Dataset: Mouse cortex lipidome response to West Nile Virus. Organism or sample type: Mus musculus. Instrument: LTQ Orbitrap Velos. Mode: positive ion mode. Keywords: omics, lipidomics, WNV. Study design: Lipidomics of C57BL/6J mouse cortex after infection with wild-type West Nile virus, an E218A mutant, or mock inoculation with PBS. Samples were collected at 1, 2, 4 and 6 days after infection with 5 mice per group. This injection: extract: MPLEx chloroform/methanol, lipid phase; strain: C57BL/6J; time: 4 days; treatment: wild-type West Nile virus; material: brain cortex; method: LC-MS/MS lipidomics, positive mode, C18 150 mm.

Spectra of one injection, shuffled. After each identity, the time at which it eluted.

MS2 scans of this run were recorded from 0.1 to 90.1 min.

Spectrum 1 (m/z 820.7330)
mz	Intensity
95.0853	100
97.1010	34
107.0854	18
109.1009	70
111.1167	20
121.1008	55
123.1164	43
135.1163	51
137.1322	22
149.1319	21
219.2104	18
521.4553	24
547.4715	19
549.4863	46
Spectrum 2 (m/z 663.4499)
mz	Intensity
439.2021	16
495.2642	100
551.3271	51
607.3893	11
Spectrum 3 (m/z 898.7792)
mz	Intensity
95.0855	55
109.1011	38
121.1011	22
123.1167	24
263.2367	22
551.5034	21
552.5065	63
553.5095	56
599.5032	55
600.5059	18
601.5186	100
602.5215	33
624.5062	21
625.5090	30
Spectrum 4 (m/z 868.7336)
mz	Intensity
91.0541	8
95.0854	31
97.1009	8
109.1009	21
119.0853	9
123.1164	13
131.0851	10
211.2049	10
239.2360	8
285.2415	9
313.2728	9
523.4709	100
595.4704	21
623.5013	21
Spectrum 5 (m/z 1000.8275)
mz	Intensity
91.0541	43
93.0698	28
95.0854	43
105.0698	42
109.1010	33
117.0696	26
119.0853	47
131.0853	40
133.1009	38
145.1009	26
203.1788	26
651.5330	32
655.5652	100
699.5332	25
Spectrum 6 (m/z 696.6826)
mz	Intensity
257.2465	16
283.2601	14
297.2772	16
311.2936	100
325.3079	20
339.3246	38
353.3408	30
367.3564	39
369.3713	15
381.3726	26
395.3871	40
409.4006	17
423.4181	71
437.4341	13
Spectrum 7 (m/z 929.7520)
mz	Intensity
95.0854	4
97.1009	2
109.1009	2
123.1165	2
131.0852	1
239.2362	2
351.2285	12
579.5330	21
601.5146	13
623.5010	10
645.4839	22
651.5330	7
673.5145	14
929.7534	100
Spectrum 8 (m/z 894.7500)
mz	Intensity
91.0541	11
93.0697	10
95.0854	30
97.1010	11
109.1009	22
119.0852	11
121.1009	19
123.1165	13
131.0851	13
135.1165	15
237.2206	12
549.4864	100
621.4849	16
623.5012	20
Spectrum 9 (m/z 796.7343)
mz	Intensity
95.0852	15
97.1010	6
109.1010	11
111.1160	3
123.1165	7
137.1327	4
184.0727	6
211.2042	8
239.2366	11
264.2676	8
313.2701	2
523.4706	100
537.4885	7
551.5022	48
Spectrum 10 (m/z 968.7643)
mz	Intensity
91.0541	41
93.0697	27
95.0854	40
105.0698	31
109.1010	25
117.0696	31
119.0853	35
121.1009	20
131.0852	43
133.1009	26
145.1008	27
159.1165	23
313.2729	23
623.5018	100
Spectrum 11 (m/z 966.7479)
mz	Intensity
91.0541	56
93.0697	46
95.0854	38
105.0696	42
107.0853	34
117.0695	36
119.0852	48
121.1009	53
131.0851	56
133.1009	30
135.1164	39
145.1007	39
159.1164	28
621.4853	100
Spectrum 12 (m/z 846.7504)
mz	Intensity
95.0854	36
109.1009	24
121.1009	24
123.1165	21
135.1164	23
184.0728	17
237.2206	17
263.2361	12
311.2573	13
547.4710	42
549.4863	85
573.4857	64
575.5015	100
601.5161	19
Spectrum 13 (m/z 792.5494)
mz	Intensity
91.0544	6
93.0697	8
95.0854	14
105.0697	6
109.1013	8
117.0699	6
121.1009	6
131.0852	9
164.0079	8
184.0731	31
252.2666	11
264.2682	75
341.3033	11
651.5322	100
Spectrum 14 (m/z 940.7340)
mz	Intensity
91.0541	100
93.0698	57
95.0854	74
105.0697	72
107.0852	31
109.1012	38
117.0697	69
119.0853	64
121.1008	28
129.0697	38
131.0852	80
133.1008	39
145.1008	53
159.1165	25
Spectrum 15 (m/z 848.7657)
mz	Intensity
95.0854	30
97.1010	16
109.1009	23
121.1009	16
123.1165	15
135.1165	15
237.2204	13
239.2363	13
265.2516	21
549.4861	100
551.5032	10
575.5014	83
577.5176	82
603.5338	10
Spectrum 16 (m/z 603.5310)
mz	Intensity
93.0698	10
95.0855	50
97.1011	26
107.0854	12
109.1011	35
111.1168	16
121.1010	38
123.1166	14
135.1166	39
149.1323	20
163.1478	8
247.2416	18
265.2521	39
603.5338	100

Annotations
1 (820.7330): Lipid: TG 48:2 (C51H94O6, [M+NH4]+). Eluted at 69.8 min.
Assigned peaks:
- 549.4863 = C35H65O4+
- 547.4715 = C35H63O4+
- 521.4553 = C33H61O4+
- 219.2104 = C16H27+
- 149.1319 = C11H17+
- 137.1322 = C10H17+
- 135.1163 = C10H15+
- 123.1164 = C9H15+
- 121.1008 = C9H13+
- 111.1167 = C8H15+
- 109.1009 = C8H13+
- 107.0854 = C8H11+
- 97.1010 = C7H13+
- 95.0853 = C7H11+
2 (663.4499): Neutral formula C42H63O4P ([M+H]+); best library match Tris(2,4-di-tert-butylphenyl)phosphate, SMILES CC(C)(C)c1ccc(OP(=O)(Oc2ccc(C(C)(C)C)cc2C(C)(C)C)Oc2ccc(C(C)(C)C)cc2C(C)(C)C)c(C(C)(C)C)c1. Eluted at 68.9 min.
Assigned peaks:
- 607.3893 = C38H56O4P+ loss of C4H8
- 551.3271 = C34H48O4P+
- 495.2642 = C30H40O4P+
- 439.2021 = C26H32O4P+
3 (898.7792): [M+NH4]+ of TG 54:5, C57H100O6 (rule-based lipid annotation). Sum composition; the individual chains are not resolved. Eluted at 70.2 min.
Assigned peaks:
- 601.5186 = C39H69O4+
- 599.5032 = C39H67O4+
- 551.5034 = C35H67O4+
- 263.2367 = C18H31O+
- 123.1167 = C9H15+
- 121.1011 = C9H13+
- 109.1011 = C8H13+
- 95.0855 = C7H11+
4 (868.7336): Lipid: TG 52:6 (C55H94O6, [M+NH4]+). Eluted at 69.4 min.
Assigned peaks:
- 623.5013 = C41H67O4+
- 595.4704 = C39H63O4+
- 523.4709 = C33H63O4+
- 313.2728 = C19H37O3+
- 285.2415 = C17H33O3+
- 239.2360 = C16H31O+
- 211.2049 = C14H27O+
- 131.0851 = C10H11+
- 123.1164 = C9H15+
- 119.0853 = C9H11+
- 109.1009 = C8H13+
- 97.1009 = C7H13+
- 95.0854 = C7H11+
- 91.0541 = C7H7+
5 (1000.8275): triacylglycerol; TG 62:10; C65H106O6; [M+NH4]+. Eluted at 70.9 min.
Assigned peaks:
- 699.5332 = C47H71O4+
- 655.5652 = C43H75O4+
- 651.5330 = C43H71O4+
- 203.1788 = C15H23+
- 145.1009 = C11H13+
- 133.1009 = C10H13+
- 131.0853 = C10H11+
- 119.0853 = C9H11+
- 117.0696 = C9H9+
- 109.1010 = C8H13+
- 105.0698 = C8H9+
- 95.0854 = C7H11+
- 93.0698 = C7H9+
- 91.0541 = C7H7+
6 (696.6826): Ion C44H90NO4+, likely [M+NH4]+ of C44H86O4; structure open. Eluted at 71.2 min.
Assigned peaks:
- 437.4341 = C29H57O2+
- 423.4181 = C28H55O2+
- 395.3871 = C26H51O2+
- 381.3726 = C25H49O2+
- 369.3713 = C24H49O2+
- 367.3564 = C24H47O2+
- 353.3408 = C23H45O2+
- 339.3246 = C22H43O2+
- 325.3079 = C21H41O2+
- 311.2936 = C20H39O2+
- 297.2772 = C19H37O2+
- 257.2465 = C16H33O2+
7 (929.7520): Best ion formula, uncertain: C59H102NaO6+. Eluted at 71.2 min.
Assigned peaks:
- 929.7534 = C59H102NaO6+ precursor
- 673.5145 = C43H70NaO4+
- 645.4839 = C41H66NaO4+
- 601.5146 = C37H70NaO4+
- 351.2285 = C22H32NaO2+
- 239.2362 = C16H31O+
- 131.0852 = C10H11+
- 123.1165 = C9H15+
- 109.1009 = C8H13+
- 97.1009 = C7H13+
- 95.0854 = C7H11+
8 (894.7500): triacylglycerol; TG 54:7; C57H96O6; [M+NH4]+. Eluted at 69.4 min.
Assigned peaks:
- 623.5012 = C41H67O4+
- 621.4849 = C41H65O4+
- 549.4864 = C35H65O4+
- 237.2206 = C16H29O+
- 135.1165 = C10H15+
- 131.0851 = C10H11+
- 123.1165 = C9H15+
- 121.1009 = C9H13+
- 119.0852 = C9H11+
- 109.1009 = C8H13+
- 97.1010 = C7H13+
- 95.0854 = C7H11+
- 93.0697 = C7H9+
- 91.0541 = C7H7+
9 (796.7343): Lipid: TG 46:0 (C49H94O6, [M+NH4]+). Eluted at 70.6 min.
Assigned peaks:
- 551.5022 = C35H67O4+
- 537.4885 = C34H65O4+
- 523.4706 = C33H63O4+
- 264.2676 = C18H34N+
- 239.2366 = C16H31O+
- 211.2042 = C14H27O+
- 137.1327 = C10H17+
- 123.1165 = C9H15+
- 109.1010 = C8H13+
- 97.1010 = C7H13+
- 95.0852 = C7H11+
10 (968.7643): Level 3: TG 60:12 | C63H98O6 | [M+NH4]+. Eluted at 68.9 min.
Assigned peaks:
- 623.5018 = C41H67O4+
- 313.2729 = C19H37O3+
- 159.1165 = C12H15+
- 145.1008 = C11H13+
- 133.1009 = C10H13+
- 131.0852 = C10H11+
- 121.1009 = C9H13+
- 119.0853 = C9H11+
- 117.0696 = C9H9+
- 109.1010 = C8H13+
- 105.0698 = C8H9+
- 95.0854 = C7H11+
- 93.0697 = C7H9+
- 91.0541 = C7H7+
11 (966.7479): [M+NH4]+ of TG 60:13, C63H96O6 (rule-based lipid annotation). Eluted at 68.3 min.
Assigned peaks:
- 621.4853 = C41H65O4+
- 159.1164 = C12H15+
- 145.1007 = C11H13+
- 135.1164 = C10H15+
- 133.1009 = C10H13+
- 131.0851 = C10H11+
- 121.1009 = C9H13+
- 119.0852 = C9H11+
- 117.0695 = C9H9+
- 107.0853 = C8H11+
- 105.0696 = C8H9+
- 95.0854 = C7H11+
- 93.0697 = C7H9+
- 91.0541 = C7H7+
12 (846.7504): Lipid: TG 50:3 (C53H96O6, [M+NH4]+). Eluted at 70.1 min.
Assigned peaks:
- 601.5161 = C39H69O4+
- 575.5015 = C37H67O4+
- 573.4857 = C37H65O4+
- 549.4863 = C35H65O4+
- 547.4710 = C35H63O4+
- 311.2573 = C19H35O3+
- 263.2361 = C18H31O+
- 237.2206 = C16H29O+
- 135.1164 = C10H15+
- 123.1165 = C9H15+
- 121.1009 = C9H13+
- 109.1009 = C8H13+
- 95.0854 = C7H11+
13 (792.5494): Ion formula C45H79NO8P+; adduct and structure open. Class: Glycerophospholipids. Eluted at 68.6 min.
Assigned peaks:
- 651.5322 = C43H71O4+
- 341.3033 = C21H41O3+
- 264.2682 = C18H34N+
- 184.0731 = C5H15NO4P+
- 131.0852 = C10H11+
- 121.1009 = C9H13+
- 117.0699 = C9H9+
- 109.1013 = C8H13+
- 105.0697 = C8H9+
- 95.0854 = C7H11+
- 93.0697 = C7H9+
- 91.0544 = C7H7+
14 (940.7340): Ion C61H98NO6+, likely [M+NH4]+ of C61H94O6; structure open. Eluted at 68.1 min.
Assigned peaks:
- 159.1165 = C12H15+
- 145.1008 = C11H13+
- 133.1008 = C10H13+
- 131.0852 = C10H11+
- 129.0697 = C10H9+
- 121.1008 = C9H13+
- 119.0853 = C9H11+
- 117.0697 = C9H9+
- 109.1012 = C8H13+
- 107.0852 = C8H11+
- 105.0697 = C8H9+
- 95.0854 = C7H11+
- 93.0698 = C7H9+
- 91.0541 = C7H7+
15 (848.7657): Lipid: TG 50:2 (C53H98O6, [M+NH4]+). Eluted at 70.7 min.
Assigned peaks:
- 603.5338 = C39H71O4+
- 577.5176 = C37H69O4+
- 575.5014 = C37H67O4+
- 551.5032 = C35H67O4+
- 549.4861 = C35H65O4+
- 265.2516 = C18H33O+
- 239.2363 = C16H31O+
- 237.2204 = C16H29O+
- 135.1165 = C10H15+
- 123.1165 = C9H15+
- 121.1009 = C9H13+
- 109.1009 = C8H13+
- 97.1010 = C7H13+
- 95.0854 = C7H11+
16 (603.5310): Ion C39H71O4+, likely [M+H-H2O]+ of C39H72O5; structure open. Class: Glycerolipids. Eluted at 67.0 min.
Assigned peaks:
- 603.5338 = C39H71O4+ precursor
- 265.2521 = C18H33O+
- 247.2416 = C18H31+
- 163.1478 = C12H19+
- 149.1323 = C11H17+
- 135.1166 = C10H15+
- 123.1166 = C9H15+
- 121.1010 = C9H13+
- 111.1168 = C8H15+
- 109.1011 = C8H13+
- 107.0854 = C8H11+
- 97.1011 = C7H13+
- 95.0855 = C7H11+
- 93.0698 = C7H9+
